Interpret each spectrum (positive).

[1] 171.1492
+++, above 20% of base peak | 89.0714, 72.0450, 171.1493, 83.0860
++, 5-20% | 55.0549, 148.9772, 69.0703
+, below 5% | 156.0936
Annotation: C9H19N2O+; most likely C9H18N2O as [M+H]+. No structure assigned. It comes off at 693 s.
Structure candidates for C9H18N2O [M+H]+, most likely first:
- 3-Cyclohexyl-1,1-dimethylurea, CN(C)C(=O)NC1CCCCC1: 28%
- other: 72%
Peak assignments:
- m/z 55.0549 C4H7+
- m/z 69.0703 C5H9+
- m/z 72.0450 C3H6NO+ (C6H13N lost)
- m/z 83.0860 C6H11+ (C3H8N2O lost)
- m/z 89.0714 C3H9N2O+ (C6H10 lost)
- m/z 171.1493 C9H19N2O+ precursor

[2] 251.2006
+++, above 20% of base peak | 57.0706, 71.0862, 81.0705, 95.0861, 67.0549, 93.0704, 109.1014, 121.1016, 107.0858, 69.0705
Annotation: Composition C16H27O2+; not identified further. It comes off at 695 s.
Peak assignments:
- m/z 57.0706 C4H9+
- m/z 67.0549 C5H7+
- m/z 69.0705 C5H9+
- m/z 71.0862 C5H11+
- m/z 81.0705 C6H9+
- m/z 93.0704 C7H9+
- m/z 95.0861 C7H11+
- m/z 107.0858 C8H11+
- m/z 109.1014 C8H13+
- m/z 121.1016 C9H13+

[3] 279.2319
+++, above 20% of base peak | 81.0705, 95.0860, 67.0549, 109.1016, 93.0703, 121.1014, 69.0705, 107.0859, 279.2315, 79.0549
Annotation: Composition C18H31O2+; not identified further. It comes off at 696 s.
Peak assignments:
- m/z 67.0549 C5H7+
- m/z 69.0705 C5H9+
- m/z 79.0549 C6H7+
- m/z 81.0705 C6H9+
- m/z 93.0703 C7H9+
- m/z 95.0860 C7H11+
- m/z 107.0859 C8H11+
- m/z 109.1016 C8H13+
- m/z 121.1014 C9H13+
- m/z 279.2315 C18H31O2+ precursor

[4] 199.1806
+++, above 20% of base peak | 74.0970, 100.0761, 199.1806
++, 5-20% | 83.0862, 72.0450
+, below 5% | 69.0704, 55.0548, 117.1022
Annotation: C11H23N2O+; most likely C11H22N2O as [M+H]+. No structure assigned. It comes off at 696 s.
Structure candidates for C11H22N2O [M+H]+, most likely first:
- 3-cyclohexyl-1,1-diethylurea, CCN(CC)C(=O)NC1CCCCC1: 20%
- other: 80%
Peak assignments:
- m/z 72.0450 C3H6NO+
- m/z 74.0970 C4H12N+
- m/z 83.0862 C6H11+
- m/z 100.0761 C5H10NO+ (C6H13N lost)
- m/z 199.1806 C11H23N2O+ precursor

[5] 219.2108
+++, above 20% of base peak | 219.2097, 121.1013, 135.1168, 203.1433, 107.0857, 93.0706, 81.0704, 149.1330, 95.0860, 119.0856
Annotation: Composition C16H27+; not identified further. It comes off at 696 s.
Peak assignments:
- m/z 81.0704 C6H9+
- m/z 93.0706 C7H9+
- m/z 95.0860 C7H11+
- m/z 107.0857 C8H11+
- m/z 119.0856 C9H11+
- m/z 121.1013 C9H13+ (C7H14 lost)
- m/z 135.1168 C10H15+ (C6H12 lost)
- m/z 149.1330 C11H17+ (C5H10 lost)
- m/z 219.2097 C16H27+ precursor

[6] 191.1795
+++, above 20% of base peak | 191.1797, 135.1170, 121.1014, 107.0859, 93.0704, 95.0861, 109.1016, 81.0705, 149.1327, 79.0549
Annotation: Composition C14H23+; not identified further. It comes off at 700 s.
Peak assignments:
- m/z 79.0549 C6H7+
- m/z 81.0705 C6H9+
- m/z 93.0704 C7H9+ (C7H14 lost)
- m/z 95.0861 C7H11+ (C7H12 lost)
- m/z 107.0859 C8H11+ (C6H12 lost)
- m/z 109.1016 C8H13+ (C6H10 lost)
- m/z 121.1014 C9H13+ (C5H10 lost)
- m/z 135.1170 C10H15+ (C4H8 lost)
- m/z 149.1327 C11H17+ (C3H6 lost)
- m/z 191.1797 C14H23+ precursor

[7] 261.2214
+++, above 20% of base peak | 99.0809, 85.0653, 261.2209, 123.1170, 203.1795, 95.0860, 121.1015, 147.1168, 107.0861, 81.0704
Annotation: Composition C18H29O+; not identified further. It comes off at 700 s.
Peak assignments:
- m/z 81.0704 C6H9+
- m/z 85.0653 C5H9O+
- m/z 95.0860 C7H11+
- m/z 99.0809 C6H11O+
- m/z 107.0861 C8H11+
- m/z 121.1015 C9H13+
- m/z 123.1170 C9H15+
- m/z 147.1168 C11H15+
- m/z 203.1795 C15H23+ (C3H6O lost)
- m/z 261.2209 C18H29O+ precursor

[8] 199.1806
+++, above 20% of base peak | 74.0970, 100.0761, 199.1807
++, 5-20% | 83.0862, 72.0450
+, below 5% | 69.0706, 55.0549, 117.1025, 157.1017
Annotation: C11H23N2O+; most likely C11H22N2O as [M+H]+. No structure assigned. It comes off at 702 s.
Structure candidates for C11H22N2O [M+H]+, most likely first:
- 3-cyclohexyl-1,1-diethylurea, CCN(CC)C(=O)NC1CCCCC1: 20%
- other: 80%
Peak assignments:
- m/z 69.0706 C5H9+
- m/z 72.0450 C3H6NO+
- m/z 74.0970 C4H12N+
- m/z 83.0862 C6H11+
- m/z 100.0761 C5H10NO+ (C6H13N lost)
- m/z 199.1807 C11H23N2O+ precursor

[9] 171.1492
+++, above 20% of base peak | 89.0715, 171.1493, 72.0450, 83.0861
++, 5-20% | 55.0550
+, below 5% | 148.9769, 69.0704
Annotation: C9H19N2O+; most likely C9H18N2O as [M+H]+. No structure assigned. It comes off at 704 s.
Structure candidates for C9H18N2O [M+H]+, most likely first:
- 3-Cyclohexyl-1,1-dimethylurea, CN(C)C(=O)NC1CCCCC1: 28%
- other: 72%
Peak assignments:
- m/z 55.0550 C4H7+
- m/z 72.0450 C3H6NO+ (C6H13N lost)
- m/z 83.0861 C6H11+ (C3H8N2O lost)
- m/z 89.0715 C3H9N2O+ (C6H10 lost)
- m/z 171.1493 C9H19N2O+ precursor

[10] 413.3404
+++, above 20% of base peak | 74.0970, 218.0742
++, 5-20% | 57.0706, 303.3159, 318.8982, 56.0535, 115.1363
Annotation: Unknown. It comes off at 704 s.

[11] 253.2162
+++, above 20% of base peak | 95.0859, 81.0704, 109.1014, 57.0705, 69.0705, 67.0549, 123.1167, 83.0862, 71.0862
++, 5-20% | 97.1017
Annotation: Composition C16H29O2+; not identified further. It comes off at 706 s.
Peak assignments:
- m/z 57.0705 C4H9+
- m/z 67.0549 C5H7+
- m/z 69.0705 C5H9+
- m/z 71.0862 C5H11+
- m/z 81.0704 C6H9+
- m/z 83.0862 C6H11+
- m/z 95.0859 C7H11+
- m/z 97.1017 C7H13+
- m/z 109.1014 C8H13+
- m/z 123.1167 C9H15+

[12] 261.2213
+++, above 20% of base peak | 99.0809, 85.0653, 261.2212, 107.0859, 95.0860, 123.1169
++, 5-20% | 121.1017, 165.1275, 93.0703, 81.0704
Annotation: Composition C18H29O+; not identified further. It comes off at 706 s.
Peak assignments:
- m/z 81.0704 C6H9+
- m/z 85.0653 C5H9O+
- m/z 93.0703 C7H9+
- m/z 95.0860 C7H11+
- m/z 99.0809 C6H11O+
- m/z 107.0859 C8H11+
- m/z 121.1017 C9H13+
- m/z 123.1169 C9H15+
- m/z 165.1275 C11H17O+ (C7H12 lost)
- m/z 261.2212 C18H29O+ precursor

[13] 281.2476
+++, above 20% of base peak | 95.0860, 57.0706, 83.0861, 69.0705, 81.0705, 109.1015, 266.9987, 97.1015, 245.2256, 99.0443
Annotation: Composition C18H33O2+; not identified further. It comes off at 707 s.
Peak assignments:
- m/z 57.0706 C4H9+
- m/z 69.0705 C5H9+
- m/z 81.0705 C6H9+
- m/z 83.0861 C6H11+
- m/z 95.0860 C7H11+
- m/z 97.1015 C7H13+
- m/z 99.0443 C5H7O2+
- m/z 109.1015 C8H13+

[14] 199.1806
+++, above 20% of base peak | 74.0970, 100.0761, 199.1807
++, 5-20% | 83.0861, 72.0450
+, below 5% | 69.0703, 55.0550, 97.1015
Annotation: C11H23N2O+; most likely C11H22N2O as [M+H]+. No structure assigned. It comes off at 707 s.
Structure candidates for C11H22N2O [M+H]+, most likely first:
- 3-cyclohexyl-1,1-diethylurea, CCN(CC)C(=O)NC1CCCCC1: 20%
- other: 80%
Peak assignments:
- m/z 69.0703 C5H9+
- m/z 72.0450 C3H6NO+
- m/z 74.0970 C4H12N+
- m/z 83.0861 C6H11+
- m/z 100.0761 C5H10NO+ (C6H13N lost)
- m/z 199.1807 C11H23N2O+ precursor

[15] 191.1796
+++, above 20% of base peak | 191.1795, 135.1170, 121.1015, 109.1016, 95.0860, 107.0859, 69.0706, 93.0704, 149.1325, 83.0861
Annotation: Composition C14H23+; not identified further. It comes off at 709 s.
Peak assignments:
- m/z 69.0706 C5H9+
- m/z 83.0861 C6H11+
- m/z 93.0704 C7H9+ (C7H14 lost)
- m/z 95.0860 C7H11+ (C7H12 lost)
- m/z 107.0859 C8H11+ (C6H12 lost)
- m/z 109.1016 C8H13+ (C6H10 lost)
- m/z 121.1015 C9H13+ (C5H10 lost)
- m/z 135.1170 C10H15+ (C4H8 lost)
- m/z 149.1325 C11H17+ (C3H6 lost)
- m/z 191.1795 C14H23+ precursor

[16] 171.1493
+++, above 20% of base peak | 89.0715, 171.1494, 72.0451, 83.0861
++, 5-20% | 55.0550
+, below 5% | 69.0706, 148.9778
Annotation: C9H19N2O+; most likely C9H18N2O as [M+H]+. No structure assigned. It comes off at 709 s.
Structure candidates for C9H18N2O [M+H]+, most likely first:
- 3-Cyclohexyl-1,1-dimethylurea, CN(C)C(=O)NC1CCCCC1: 28%
- other: 72%
Peak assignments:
- m/z 55.0550 C4H7+
- m/z 72.0451 C3H6NO+ (C6H13N lost)
- m/z 83.0861 C6H11+ (C3H8N2O lost)
- m/z 89.0715 C3H9N2O+ (C6H10 lost)
- m/z 171.1494 C9H19N2O+ precursor

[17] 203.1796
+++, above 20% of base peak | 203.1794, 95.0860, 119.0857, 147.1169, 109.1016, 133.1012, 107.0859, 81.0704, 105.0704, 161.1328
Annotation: Composition C15H23+; not identified further. It comes off at 709 s.
Peak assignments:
- m/z 81.0704 C6H9+
- m/z 95.0860 C7H11+
- m/z 105.0704 C8H9+ (C7H14 lost)
- m/z 107.0859 C8H11+ (C7H12 lost)
- m/z 109.1016 C8H13+ (C7H10 lost)
- m/z 119.0857 C9H11+ (C6H12 lost)
- m/z 133.1012 C10H13+ (C5H10 lost)
- m/z 147.1169 C11H15+ (C4H8 lost)
- m/z 161.1328 C12H17+ (C3H6 lost)
- m/z 203.1794 C15H23+ precursor

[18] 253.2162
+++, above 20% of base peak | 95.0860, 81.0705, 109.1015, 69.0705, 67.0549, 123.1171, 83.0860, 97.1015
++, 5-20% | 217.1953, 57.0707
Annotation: Composition C16H29O2+; not identified further. It comes off at 711 s.
Peak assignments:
- m/z 57.0707 C4H9+
- m/z 67.0549 C5H7+
- m/z 69.0705 C5H9+
- m/z 81.0705 C6H9+
- m/z 83.0860 C6H11+
- m/z 95.0860 C7H11+
- m/z 97.1015 C7H13+
- m/z 109.1015 C8H13+
- m/z 123.1171 C9H15+
- m/z 217.1953 C16H25+ (2 H2O lost)

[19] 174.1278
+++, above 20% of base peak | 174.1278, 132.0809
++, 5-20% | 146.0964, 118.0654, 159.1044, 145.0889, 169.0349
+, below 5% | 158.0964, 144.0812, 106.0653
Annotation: Tentative: 2,2,4-Trimethyl-1,2-dihydroquinoline (C12H15N, [M+H]+), CC1=CC(C)(C)Nc2ccccc21, or a close isomer. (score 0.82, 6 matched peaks). It comes off at 711 s.
Peak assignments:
- m/z 118.0654 C8H8N+ (C4H8 lost)
- m/z 132.0809 C9H10N+ (C3H6 lost)
- m/z 144.0812 C10H10N+ (C2H6 lost)
- m/z 145.0889 C10H11N+•
- m/z 158.0964 C11H12N+ (CH4 lost)
- m/z 159.1044 C11H13N+•
- m/z 174.1278 C12H16N+ precursor

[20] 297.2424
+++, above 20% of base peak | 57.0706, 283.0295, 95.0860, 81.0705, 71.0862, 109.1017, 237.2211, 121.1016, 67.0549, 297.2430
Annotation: Composition C18H33O3+; not identified further. It comes off at 713 s.
Peak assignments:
- m/z 57.0706 C4H9+
- m/z 67.0549 C5H7+
- m/z 71.0862 C5H11+
- m/z 81.0705 C6H9+
- m/z 95.0860 C7H11+
- m/z 109.1017 C8H13+
- m/z 121.1016 C9H13+
- m/z 237.2211 C16H29O+ (C2H4O2 lost)
- m/z 297.2430 C18H33O3+ precursor

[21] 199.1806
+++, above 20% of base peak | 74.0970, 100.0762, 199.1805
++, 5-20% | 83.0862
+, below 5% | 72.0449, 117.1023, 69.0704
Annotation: C11H23N2O+; most likely C11H22N2O as [M+H]+. No structure assigned. It comes off at 713 s.
Structure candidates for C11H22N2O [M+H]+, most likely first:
- 3-cyclohexyl-1,1-diethylurea, CCN(CC)C(=O)NC1CCCCC1: 20%
- other: 80%
Peak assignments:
- m/z 72.0449 C3H6NO+
- m/z 74.0970 C4H12N+
- m/z 83.0862 C6H11+
- m/z 100.0762 C5H10NO+ (C6H13N lost)
- m/z 199.1805 C11H23N2O+ precursor

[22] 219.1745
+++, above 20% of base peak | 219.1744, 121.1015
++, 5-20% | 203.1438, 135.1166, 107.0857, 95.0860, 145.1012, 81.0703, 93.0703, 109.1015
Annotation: Composition C15H23O+; not identified further. It comes off at 713 s.
Peak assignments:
- m/z 81.0703 C6H9+
- m/z 93.0703 C7H9+
- m/z 95.0860 C7H11+
- m/z 107.0857 C8H11+
- m/z 109.1015 C8H13+
- m/z 121.1015 C9H13+ (C6H10O lost)
- m/z 135.1166 C10H15+ (C5H8O lost)
- m/z 145.1012 C11H13+ (C4H10O lost)
- m/z 203.1438 C14H19O+ (CH4 lost)
- m/z 219.1744 C15H23O+ precursor

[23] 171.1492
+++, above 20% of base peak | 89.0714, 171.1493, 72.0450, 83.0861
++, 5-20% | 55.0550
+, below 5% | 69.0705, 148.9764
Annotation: C9H19N2O+; most likely C9H18N2O as [M+H]+. No structure assigned. It comes off at 715 s.
Structure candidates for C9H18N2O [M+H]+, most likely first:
- 3-Cyclohexyl-1,1-dimethylurea, CN(C)C(=O)NC1CCCCC1: 28%
- other: 72%
Peak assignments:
- m/z 55.0550 C4H7+
- m/z 72.0450 C3H6NO+ (C6H13N lost)
- m/z 83.0861 C6H11+ (C3H8N2O lost)
- m/z 89.0714 C3H9N2O+ (C6H10 lost)
- m/z 171.1493 C9H19N2O+ precursor

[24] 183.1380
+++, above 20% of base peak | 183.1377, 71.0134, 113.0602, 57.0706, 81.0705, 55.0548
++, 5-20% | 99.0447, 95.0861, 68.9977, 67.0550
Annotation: C11H19O2+; most likely C11H18O2 as [M+H]+. No structure assigned. It comes off at 717 s.
Structure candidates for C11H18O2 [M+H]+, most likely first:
- 2-hexyl-2,3-dihydropyran-4-one, CCCCCCC1CC(=O)C=CO1: 18%
- 4-hexyl-3-hydroxycyclopent-2-en-1-one, CCCCCCC1CC(=O)C=C1O: 4%
- 3-methyl-2-pentyl-2,3-dihydropyran-4-one, CCCCCC1OC=CC(=O)C1C: 4%
- 2-methyl-2-pentyl-3H-pyran-4-one, CCCCCC1(C)CC(=O)C=CO1: 4%
- other: 70%
Peak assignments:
- m/z 55.0548 C4H7+
- m/z 57.0706 C4H9+
- m/z 67.0550 C5H7+
- m/z 68.9977 C3HO2+
- m/z 71.0134 C3H3O2+
- m/z 81.0705 C6H9+
- m/z 95.0861 C7H11+ (C4H8O2 lost)
- m/z 99.0447 C5H7O2+ (C6H12 lost)
- m/z 113.0602 C6H9O2+ (C5H10 lost)
- m/z 183.1377 C11H19O2+ precursor

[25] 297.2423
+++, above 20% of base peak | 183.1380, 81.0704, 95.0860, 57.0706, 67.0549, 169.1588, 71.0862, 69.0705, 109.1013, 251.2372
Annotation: Composition C18H33O3+; not identified further. It comes off at 718 s.
Peak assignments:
- m/z 57.0706 C4H9+
- m/z 67.0549 C5H7+
- m/z 69.0705 C5H9+
- m/z 71.0862 C5H11+
- m/z 81.0704 C6H9+
- m/z 95.0860 C7H11+
- m/z 109.1013 C8H13+
- m/z 169.1588 C11H21O+
- m/z 183.1380 C11H19O2+
- m/z 251.2372 C17H31O+ (CH2O2 lost)

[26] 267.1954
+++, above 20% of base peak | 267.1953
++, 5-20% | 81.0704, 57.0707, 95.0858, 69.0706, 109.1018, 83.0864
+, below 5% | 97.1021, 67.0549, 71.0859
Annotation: Composition C16H27O3+; not identified further. It comes off at 718 s.
Peak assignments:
- m/z 57.0707 C4H9+
- m/z 67.0549 C5H7+
- m/z 69.0706 C5H9+
- m/z 71.0859 C5H11+
- m/z 81.0704 C6H9+
- m/z 83.0864 C6H11+
- m/z 95.0858 C7H11+
- m/z 97.1021 C7H13+
- m/z 109.1018 C8H13+
- m/z 267.1953 C16H27O3+ precursor

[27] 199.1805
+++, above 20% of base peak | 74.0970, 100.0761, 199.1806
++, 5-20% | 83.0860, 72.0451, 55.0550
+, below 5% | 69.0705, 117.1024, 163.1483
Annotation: C11H23N2O+; most likely C11H22N2O as [M+H]+. No structure assigned. Class: Organic carbonic acids and derivatives. It comes off at 719 s.
Structure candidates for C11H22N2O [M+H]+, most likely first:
- 3-cyclohexyl-1,1-diethylurea, CCN(CC)C(=O)NC1CCCCC1: 20%
- other: 80%
Peak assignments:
- m/z 55.0550 C4H7+
- m/z 72.0451 C3H6NO+
- m/z 74.0970 C4H12N+
- m/z 83.0860 C6H11+
- m/z 100.0761 C5H10NO+ (C6H13N lost)
- m/z 199.1806 C11H23N2O+ precursor

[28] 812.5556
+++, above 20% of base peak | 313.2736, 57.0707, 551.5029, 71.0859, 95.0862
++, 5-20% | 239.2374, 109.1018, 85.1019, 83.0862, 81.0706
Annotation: Head-group and chain ions give sulfoquinovosyldiacylglycerol: SQDG 16:0_16:0, C41H78O12S, [M+NH4]+. It comes off at 722 s.
Peak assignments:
- m/z 57.0707 C4H9+
- m/z 71.0859 C5H11+
- m/z 81.0706 C6H9+
- m/z 83.0862 C6H11+
- m/z 85.1019 C6H13+
- m/z 95.0862 C7H11+
- m/z 109.1018 C8H13+
- m/z 239.2374 C16H31O+

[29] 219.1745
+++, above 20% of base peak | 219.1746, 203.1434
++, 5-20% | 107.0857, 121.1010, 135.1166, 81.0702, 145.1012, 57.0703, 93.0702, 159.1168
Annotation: Composition C15H23O+; not identified further. It comes off at 724 s.
Structure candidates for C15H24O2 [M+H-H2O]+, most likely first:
- 3,5-Di-tert-butyl-4-hydroxybenzyl alcohol, CC(C)(C)c1cc(CO)cc(C(C)(C)C)c1O: 24%
- other: 76%
Peak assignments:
- m/z 57.0703 C4H9+
- m/z 81.0702 C6H9+
- m/z 93.0702 C7H9+
- m/z 107.0857 C8H11+
- m/z 121.1010 C9H13+ (C6H10O lost)
- m/z 135.1166 C10H15+ (C5H8O lost)
- m/z 145.1012 C11H13+ (C4H10O lost)
- m/z 159.1168 C12H15+ (C3H8O lost)
- m/z 203.1434 C14H19O+ (CH4 lost)
- m/z 219.1746 C15H23O+ precursor

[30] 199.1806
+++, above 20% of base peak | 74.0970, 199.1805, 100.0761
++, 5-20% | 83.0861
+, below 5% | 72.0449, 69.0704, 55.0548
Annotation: C11H23N2O+; most likely C11H22N2O as [M+H]+. No structure assigned. It comes off at 725 s.
Structure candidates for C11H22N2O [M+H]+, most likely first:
- 3-cyclohexyl-1,1-diethylurea, CCN(CC)C(=O)NC1CCCCC1: 20%
- other: 80%
Peak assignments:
- m/z 72.0449 C3H6NO+
- m/z 74.0970 C4H12N+
- m/z 83.0861 C6H11+
- m/z 100.0761 C5H10NO+ (C6H13N lost)
- m/z 199.1805 C11H23N2O+ precursor

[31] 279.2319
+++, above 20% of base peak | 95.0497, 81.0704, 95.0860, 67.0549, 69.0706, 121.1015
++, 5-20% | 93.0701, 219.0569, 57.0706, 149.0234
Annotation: Composition C18H31O2+; not identified further. It comes off at 725 s.
Peak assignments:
- m/z 57.0706 C4H9+
- m/z 67.0549 C5H7+
- m/z 69.0706 C5H9+
- m/z 81.0704 C6H9+
- m/z 93.0701 C7H9+
- m/z 95.0497 C6H7O+
- m/z 95.0860 C7H11+
- m/z 121.1015 C9H13+

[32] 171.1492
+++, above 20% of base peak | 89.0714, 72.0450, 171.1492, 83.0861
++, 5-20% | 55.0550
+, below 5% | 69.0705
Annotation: C9H19N2O+; most likely C9H18N2O as [M+H]+. No structure assigned. It comes off at 726 s.
Structure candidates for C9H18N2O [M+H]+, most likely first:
- 3-Cyclohexyl-1,1-dimethylurea, CN(C)C(=O)NC1CCCCC1: 28%
- other: 72%
Peak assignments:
- m/z 55.0550 C4H7+
- m/z 72.0450 C3H6NO+ (C6H13N lost)
- m/z 83.0861 C6H11+ (C3H8N2O lost)
- m/z 89.0714 C3H9N2O+ (C6H10 lost)
- m/z 171.1492 C9H19N2O+ precursor

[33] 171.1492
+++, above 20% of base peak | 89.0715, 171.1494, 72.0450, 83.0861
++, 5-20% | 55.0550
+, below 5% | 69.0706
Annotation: C9H19N2O+; most likely C9H18N2O as [M+H]+. No structure assigned. It comes off at 731 s.
Structure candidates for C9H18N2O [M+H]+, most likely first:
- 3-Cyclohexyl-1,1-dimethylurea, CN(C)C(=O)NC1CCCCC1: 28%
- other: 72%
Peak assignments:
- m/z 55.0550 C4H7+
- m/z 72.0450 C3H6NO+ (C6H13N lost)
- m/z 83.0861 C6H11+ (C3H8N2O lost)
- m/z 89.0715 C3H9N2O+ (C6H10 lost)
- m/z 171.1494 C9H19N2O+ precursor

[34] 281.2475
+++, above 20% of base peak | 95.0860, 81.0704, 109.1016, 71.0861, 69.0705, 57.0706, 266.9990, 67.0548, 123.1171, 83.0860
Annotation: Composition C18H33O2+; not identified further. It comes off at 731 s.
Peak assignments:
- m/z 57.0706 C4H9+
- m/z 67.0548 C5H7+
- m/z 69.0705 C5H9+
- m/z 71.0861 C5H11+
- m/z 81.0704 C6H9+
- m/z 83.0860 C6H11+
- m/z 95.0860 C7H11+
- m/z 109.1016 C8H13+
- m/z 123.1171 C9H15+

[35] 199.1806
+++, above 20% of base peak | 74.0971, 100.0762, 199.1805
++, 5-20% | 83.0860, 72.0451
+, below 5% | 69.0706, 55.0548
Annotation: C11H23N2O+; most likely C11H22N2O as [M+H]+. No structure assigned. It comes off at 731 s.
Structure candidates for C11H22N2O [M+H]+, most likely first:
- 3-cyclohexyl-1,1-diethylurea, CCN(CC)C(=O)NC1CCCCC1: 20%
- other: 80%
Peak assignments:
- m/z 72.0451 C3H6NO+
- m/z 74.0971 C4H12N+
- m/z 83.0860 C6H11+
- m/z 100.0762 C5H10NO+ (C6H13N lost)
- m/z 199.1805 C11H23N2O+ precursor

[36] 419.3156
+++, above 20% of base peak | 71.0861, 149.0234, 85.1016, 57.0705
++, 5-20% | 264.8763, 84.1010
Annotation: Precursor ion composition C26H43O4+; no structure assigned. It comes off at 732 s.
Peak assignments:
- m/z 57.0705 C4H9+
- m/z 71.0861 C5H11+
- m/z 85.1016 C6H13+
- m/z 149.0234 C8H5O3+

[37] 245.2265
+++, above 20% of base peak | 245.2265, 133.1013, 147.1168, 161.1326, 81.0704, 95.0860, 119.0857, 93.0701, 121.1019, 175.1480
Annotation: Composition C18H29+; not identified further. It comes off at 733 s.
Peak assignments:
- m/z 81.0704 C6H9+
- m/z 93.0701 C7H9+
- m/z 95.0860 C7H11+
- m/z 119.0857 C9H11+
- m/z 121.1019 C9H13+
- m/z 133.1013 C10H13+
- m/z 147.1168 C11H15+ (C7H14 lost)
- m/z 161.1326 C12H17+ (C6H12 lost)
- m/z 175.1480 C13H19+ (C5H10 lost)
- m/z 245.2265 C18H29+ precursor

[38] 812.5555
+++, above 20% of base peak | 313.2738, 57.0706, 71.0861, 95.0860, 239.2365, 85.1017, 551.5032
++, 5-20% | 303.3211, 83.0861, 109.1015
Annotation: Fragments are those of a sulfoquinovosyldiacylglycerol. Mass fits SQDG 16:0_16:0, C41H78O12S, as [M+NH4]+. It comes off at 734 s.
Peak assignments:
- m/z 57.0706 C4H9+
- m/z 71.0861 C5H11+
- m/z 83.0861 C6H11+
- m/z 85.1017 C6H13+
- m/z 95.0860 C7H11+
- m/z 109.1015 C8H13+
- m/z 313.2738 C19H37O3+

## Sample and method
Organism: Fischerella muscicola PCC 7414
MS platform: Q Exactive HF
Sample metadata: extract: solid phase extraction; setting: shaking flask culture; material: culture supernatant
Data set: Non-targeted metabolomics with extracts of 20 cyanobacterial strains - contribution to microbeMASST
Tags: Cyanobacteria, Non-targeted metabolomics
